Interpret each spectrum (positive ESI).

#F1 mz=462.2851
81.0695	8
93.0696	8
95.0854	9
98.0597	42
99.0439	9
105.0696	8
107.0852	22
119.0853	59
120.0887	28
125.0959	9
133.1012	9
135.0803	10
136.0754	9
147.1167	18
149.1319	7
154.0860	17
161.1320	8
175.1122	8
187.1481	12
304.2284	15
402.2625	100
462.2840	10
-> C26H40NO6+; most likely C26H39NO6 as [M+H]+. No structure assigned. Confidence 0.71. It comes off at 9.2 min.
Chance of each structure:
  CC(=O)OC(C)C=CC(=O)NC1CC(C)C(CC=C(C)C=CC2CC3(CCO2)CO3)OC1C as [M+H]+, p=0.19
  CC(=O)OC(C)C=CC(=O)NC1CC(C)C(CC=C(C)CCC2OCCC3(CO3)C2O)OC1C as [M+H-H2O]+, p=0.07
  CC(=O)OC(C)C=CC(=O)NC1CCC(CC=C(C)C=CC2CC3(CO3)CC(C)O2)OC1C as [M+H]+, p=0.05
  none of these, p=0.69
Assigned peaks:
  462.2840 precursor
  402.2625 C24H36NO4+ loss of C2H4O2
  304.2284 C19H30NO2+
  187.1481 C14H19+
  175.1122 C12H15O+
  161.1320 C12H17+
  154.0860 C8H12NO2+
  149.1319 C11H17+
  147.1167 C11H15+
  136.0754 C8H10NO+
  135.0803 C9H11O+
  133.1012 C10H13+
  125.0959 C8H13O+
  119.0853 C9H11+
  107.0852 C8H11+
  105.0696 C8H9+
  99.0439 C5H7O2+
  98.0597 C5H8NO+
  95.0854 C7H11+
  93.0696 C7H9+
  81.0695 C6H9+

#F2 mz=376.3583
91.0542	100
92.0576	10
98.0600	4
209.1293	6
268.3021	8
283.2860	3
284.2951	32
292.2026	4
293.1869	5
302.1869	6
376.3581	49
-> Ion formula C25H46NO+; adduct and structure open. Class: Benzene and substituted derivatives. Confidence 1.00. It comes off at 9.2 min.
Chance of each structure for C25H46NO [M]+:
  benzyl-(2-hydroxyhexadecyl)-dimethylazanium, CCCCCCCCCCCCCCC(O)C[N+](C)(C)Cc1ccccc1, p=0.12
  C[N+](C)(CCCCCCCCCCCCCCCCO)Cc1ccccc1 (in silico), p=0.09
  none of these, p=0.79
Assigned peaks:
  376.3581 precursor
  284.2951 C18H38NO+ loss of C7H8
  98.0600 C5H8NO+
  91.0542 C7H7+

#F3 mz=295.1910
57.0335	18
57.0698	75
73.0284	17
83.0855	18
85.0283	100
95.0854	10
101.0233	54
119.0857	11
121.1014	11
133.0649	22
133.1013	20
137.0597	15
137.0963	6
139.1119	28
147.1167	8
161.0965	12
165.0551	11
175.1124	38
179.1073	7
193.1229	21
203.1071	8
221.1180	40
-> Ion formula C17H27O4+; adduct and structure open. Confidence 1.00. It comes off at 9.2 min.
Assigned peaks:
  221.1180 C13H17O3+ loss of C4H10O
  193.1229 C12H17O2+
  179.1073 C11H15O2+
  175.1124 C12H15O+
  165.0551 C9H9O3+
  161.0965 C11H13O+
  147.1167 C11H15+
  139.1119 C9H15O+
  137.0963 C9H13O+
  137.0597 C8H9O2+
  133.1013 C10H13+
  133.0649 C9H9O+
  121.1014 C9H13+
  119.0857 C9H11+
  101.0233 C4H5O3+
  95.0854 C7H11+
  85.0283 C4H5O2+
  83.0855 C6H11+
  73.0284 C3H5O2+
  57.0698 C4H9+
  57.0335 C3H5O+

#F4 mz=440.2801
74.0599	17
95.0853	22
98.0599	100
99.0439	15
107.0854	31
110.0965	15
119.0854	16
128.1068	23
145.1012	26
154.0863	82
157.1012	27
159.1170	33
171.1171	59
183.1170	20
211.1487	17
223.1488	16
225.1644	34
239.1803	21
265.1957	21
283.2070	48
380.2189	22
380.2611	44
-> Ion formula C27H38NO4+; adduct and structure open. Confidence 0.96. It comes off at 9.1 min.
Assigned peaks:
  265.1957 C20H25+
  239.1803 C18H23+
  225.1644 C17H21+
  223.1488 C17H19+
  211.1487 C16H19+
  183.1170 C14H15+
  171.1171 C13H15+
  159.1170 C12H15+
  157.1012 C12H13+
  154.0863 C8H12NO2+
  145.1012 C11H13+
  128.1068 C7H14NO+
  119.0854 C9H11+
  110.0965 C7H12N+
  107.0854 C8H11+
  99.0439 C5H7O2+
  98.0599 C5H8NO+
  95.0853 C7H11+
  74.0599 C3H8NO+

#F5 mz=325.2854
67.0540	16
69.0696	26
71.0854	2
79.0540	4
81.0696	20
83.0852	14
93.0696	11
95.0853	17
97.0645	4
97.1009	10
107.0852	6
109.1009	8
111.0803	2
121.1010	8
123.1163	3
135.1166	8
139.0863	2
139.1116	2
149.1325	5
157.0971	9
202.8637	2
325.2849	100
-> Ion formula C19H37N2O2+; adduct and structure open. Confidence 0.94. It comes off at 9.0 min.
Assigned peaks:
  325.2849 precursor
  157.0971 C7H13N2O2+
  149.1325 C11H17+
  139.1116 C9H15O+
  139.0863 C7H11N2O+
  135.1166 C10H15+
  123.1163 C9H15+
  121.1010 C9H13+
  111.0803 C7H11O+
  109.1009 C8H13+
  107.0852 C8H11+
  97.1009 C7H13+
  97.0645 C6H9O+
  95.0853 C7H11+
  93.0696 C7H9+
  83.0852 C6H11+
  81.0696 C6H9+
  79.0540 C6H7+
  71.0854 C5H11+
  69.0696 C5H9+
  67.0540 C5H7+

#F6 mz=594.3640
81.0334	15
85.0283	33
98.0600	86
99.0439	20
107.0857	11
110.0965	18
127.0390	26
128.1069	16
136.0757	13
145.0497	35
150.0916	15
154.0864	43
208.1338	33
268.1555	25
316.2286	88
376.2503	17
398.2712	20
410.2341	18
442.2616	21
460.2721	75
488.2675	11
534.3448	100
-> Ion formula C32H52NO9+; adduct and structure open. Confidence 0.97. It comes off at 9.0 min.
Assigned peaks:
  534.3448 C30H48NO7+ loss of C2H4O2
  268.1555 C14H22NO4+
  208.1338 C12H18NO2+
  154.0864 C8H12NO2+
  150.0916 C9H12NO+
  145.0497 C6H9O4+
  136.0757 C8H10NO+
  128.1069 C7H14NO+
  127.0390 C6H7O3+
  110.0965 C7H12N+
  107.0857 C8H11+
  99.0439 C5H7O2+
  98.0600 C5H8NO+
  85.0283 C4H5O2+
  81.0334 C5H5O+

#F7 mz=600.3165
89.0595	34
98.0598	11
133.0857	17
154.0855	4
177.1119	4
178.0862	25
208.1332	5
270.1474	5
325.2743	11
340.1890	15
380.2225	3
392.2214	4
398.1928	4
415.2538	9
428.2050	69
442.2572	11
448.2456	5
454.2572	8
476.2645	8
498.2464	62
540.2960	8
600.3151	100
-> C31H47NNaO9+; most likely C31H47NO9 as [M+Na]+. No structure assigned. Confidence 0.96. It comes off at 9.0 min.
Assigned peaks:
  600.3151 precursor
  540.2960 C31H42NO7+ loss of H5NaO2
  476.2645 C26H38NO7+
  454.2572 C25H37NNaO5+
  448.2456 C26H35NNaO4+
  398.1928 C21H29NNaO5+
  380.2225 C24H30NO3+
  340.1890 C19H27NNaO3+
  325.2743 C20H37O3+
  270.1474 C15H21NNaO2+
  208.1332 C12H18NO2+
  178.0862 C10H12NO2+
  154.0855 C8H12NO2+
  98.0598 C5H8NO+

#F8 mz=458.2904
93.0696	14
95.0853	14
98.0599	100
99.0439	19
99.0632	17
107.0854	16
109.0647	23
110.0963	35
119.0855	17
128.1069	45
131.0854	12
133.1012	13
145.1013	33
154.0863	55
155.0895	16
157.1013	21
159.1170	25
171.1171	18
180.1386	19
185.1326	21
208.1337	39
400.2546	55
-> Ion formula C27H40NO5+; adduct and structure open. Confidence 1.00. It comes off at 9.1 min.
Assigned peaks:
  208.1337 C12H18NO2+
  185.1326 C14H17+
  180.1386 C11H18NO+
  171.1171 C13H15+
  159.1170 C12H15+
  157.1013 C12H13+
  154.0863 C8H12NO2+
  145.1013 C11H13+
  133.1012 C10H13+
  131.0854 C10H11+
  128.1069 C7H14NO+
  119.0855 C9H11+
  110.0963 C7H12N+
  109.0647 C7H9O+
  107.0854 C8H11+
  99.0439 C5H7O2+
  98.0599 C5H8NO+
  95.0853 C7H11+
  93.0696 C7H9+

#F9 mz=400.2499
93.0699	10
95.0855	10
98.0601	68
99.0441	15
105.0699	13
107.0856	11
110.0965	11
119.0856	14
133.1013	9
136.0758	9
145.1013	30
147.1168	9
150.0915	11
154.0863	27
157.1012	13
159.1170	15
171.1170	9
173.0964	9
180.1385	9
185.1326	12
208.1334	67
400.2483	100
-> Ion formula C24H34NO4+; adduct and structure open. Confidence 0.95. It comes off at 9.1 min.
Chance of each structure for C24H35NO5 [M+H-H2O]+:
  CC(C=CC1CC(C)=CC(=O)O1)=CCC1OC(C)C(NC(=O)C=CC(C)O)CC1C (in silico), p=0.13
  CC(C=C=C1CC2(CCO1)CO2)=CCC1OC(C)C(NC(=O)C=CC(C)O)CC1C, p=0.07
  none of these, p=0.80
Assigned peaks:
  400.2483 precursor
  208.1334 C12H18NO2+
  185.1326 C14H17+
  180.1385 C11H18NO+
  173.0964 C12H13O+
  171.1170 C13H15+
  159.1170 C12H15+
  157.1012 C12H13+
  154.0863 C8H12NO2+
  150.0915 C9H12NO+
  147.1168 C11H15+
  145.1013 C11H13+
  136.0758 C8H10NO+
  133.1013 C10H13+
  119.0856 C9H11+
  110.0965 C7H12N+
  107.0856 C8H11+
  105.0699 C8H9+
  99.0441 C5H7O2+
  98.0601 C5H8NO+
  95.0855 C7H11+
  93.0699 C7H9+

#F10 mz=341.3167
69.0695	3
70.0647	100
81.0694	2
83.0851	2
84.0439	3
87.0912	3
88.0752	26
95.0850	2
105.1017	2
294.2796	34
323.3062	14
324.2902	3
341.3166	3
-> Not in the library, but it fragments like FA 16:1 amide of ornithine offset by -27.9949 = -CO. Formula C20H40N2O2, [M+H]+. Treat the relationship as a lead only. It comes off at 9.0 min.
Assigned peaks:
  341.3166 precursor
  105.1017 C4H13N2O+
  95.0850 C7H11+
  88.0752 C4H10NO+
  87.0912 C4H11N2+
  83.0851 C6H11+
  81.0694 C6H9+
  70.0647 C4H8N+
  69.0695 C5H9+

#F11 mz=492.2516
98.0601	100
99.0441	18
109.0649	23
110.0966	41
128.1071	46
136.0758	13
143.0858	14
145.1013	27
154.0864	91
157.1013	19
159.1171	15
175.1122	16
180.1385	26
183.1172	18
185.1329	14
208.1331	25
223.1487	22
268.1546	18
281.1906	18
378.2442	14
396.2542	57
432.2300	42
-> Ion formula C27H39ClNO5+; adduct and structure open. This ion alone may not settle the call. Confidence 0.92. It comes off at 9.1 min.
Assigned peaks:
  432.2300 C25H35ClNO3+ loss of C2H4O2
  396.2542 C25H34NO3+ loss of C2H5ClO2
  378.2442 C25H32NO2+
  281.1906 C20H25O+
  268.1546 C14H22NO4+
  223.1487 C17H19+
  208.1331 C12H18NO2+
  185.1329 C14H17+
  183.1172 C14H15+
  180.1385 C11H18NO+
  175.1122 C12H15O+
  159.1171 C12H15+
  157.1013 C12H13+
  154.0864 C8H12NO2+
  145.1013 C11H13+
  143.0858 C11H11+
  136.0758 C8H10NO+
  128.1071 C7H14NO+
  110.0966 C7H12N+
  109.0649 C7H9O+
  99.0441 C5H7O2+
  98.0601 C5H8NO+

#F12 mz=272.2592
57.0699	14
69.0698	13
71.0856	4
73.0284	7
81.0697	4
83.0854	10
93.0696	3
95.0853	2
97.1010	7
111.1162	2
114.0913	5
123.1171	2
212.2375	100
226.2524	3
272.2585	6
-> C16H34NO2+; most likely C16H33NO2 as [M+H]+. No structure assigned. Class: Carboxylic acids and derivatives. Confidence 0.94. It comes off at 9.0 min.
Assigned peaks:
  272.2585 precursor
  212.2375 C14H30N+ loss of C2H4O2
  114.0913 C6H12NO+
  97.1010 C7H13+
  83.0854 C6H11+
  73.0284 C3H5O2+
  69.0698 C5H9+
  57.0699 C4H9+

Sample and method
Source: Burkholderia
Instrument: Orbitrap ID-X
Study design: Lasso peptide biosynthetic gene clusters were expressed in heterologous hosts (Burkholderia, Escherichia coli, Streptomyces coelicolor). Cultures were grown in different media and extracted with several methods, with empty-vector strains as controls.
This injection: extract: butanol; method: Orbitrap ID-X LC-MS/MS; medium: M9
Project: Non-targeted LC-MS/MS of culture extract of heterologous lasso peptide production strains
